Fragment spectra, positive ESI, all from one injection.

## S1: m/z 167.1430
over 70%: 149.1324 [C11H17+ loss of H2O]; 167.1428 [C11H19O+ (precursor)] | 30 to 70%: 69.0701 [C5H9+ loss of C6H10O]; 81.0700 [C6H9+ loss of C5H10O]; 83.0856 [C6H11+ loss of C5H8O]; 84.9597; 93.0698 [C7H9+ loss of C4H10O]; 107.0854 [C8H11+ loss of C3H8O]; 121.1010 [C9H13+ loss of C2H6O] | 10 to 30%: 95.0855 [C7H11+ loss of C4H8O]
ID: The ion is C11H19O+. (p = 1.00). Elutes at 273 s.

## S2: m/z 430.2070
over 70%: 149.0596 [C9H9O2+] | 10 to 30%: 89.0596 [C4H9O2+]; 115.0389 [C5H7O3+]; 193.0858 [C11H13O3+] | up to 10%: 93.0697 [C7H9+]; 105.0335 [C7H5O+]; 107.0851 [C8H11+]; 113.0598 [C6H9O2+]; 203.0904 [C9H15O5+]; 247.1177 [C11H19O6+ loss of C9H13NO3]
ID: C20H32NO9+; most likely C20H28O9 as [M+NH4]+. No structure assigned. (p = 0.92). Elutes at 273 s.
Structure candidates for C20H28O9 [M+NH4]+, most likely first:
- 0.11 O=C(CCCC(=O)OCCOCCOC(=O)c1ccccc1)OCCOCCO (in silico)
- 0.89 other

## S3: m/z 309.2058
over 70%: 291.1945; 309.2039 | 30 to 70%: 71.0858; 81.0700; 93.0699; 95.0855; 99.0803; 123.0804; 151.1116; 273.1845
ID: No annotation. Elutes at 270 s.

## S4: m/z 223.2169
over 70%: 206.1901 [C14H24N+ loss of NH3] | 30 to 70%: 86.0964 [C5H12N+ loss of C9H15N]; 136.1119 [C9H14N+ loss of C5H13N]; 177.0544; 223.2168 [C14H27N2+ (precursor)] | 10 to 30%: 81.0700 [C6H9+ loss of C8H18N2]; 95.0855 [C7H11+ loss of C7H16N2]; 138.1275 [C9H16N+ loss of C5H11N]; 145.0283 | up to 10%: 109.1012 [C8H13+ loss of C6H14N2]
ID: C14H27N2+; most likely C14H26N2 as [M+H]+. No structure assigned. (p = 0.91). Elutes at 269 s.

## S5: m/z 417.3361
over 70%: 167.0702 [C9H11O3+]; 399.3253 [C27H43O2+ loss of H2O] | 30 to 70%: 95.0855 [C7H11+]; 107.0855 [C8H11+]; 109.1011 [C8H13+]; 145.1010 [C11H13+]; 159.1167 [C12H15+]; 181.0493; 230.1208; 417.3376 [C27H45O3+ (precursor)]
ID: The ion is C27H45O3+. Likely class: Steroids and steroid derivatives. (p = 0.98). Elutes at 273 s.

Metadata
Source given for the study: environmental samples
Acquired on: Q Exactive
Study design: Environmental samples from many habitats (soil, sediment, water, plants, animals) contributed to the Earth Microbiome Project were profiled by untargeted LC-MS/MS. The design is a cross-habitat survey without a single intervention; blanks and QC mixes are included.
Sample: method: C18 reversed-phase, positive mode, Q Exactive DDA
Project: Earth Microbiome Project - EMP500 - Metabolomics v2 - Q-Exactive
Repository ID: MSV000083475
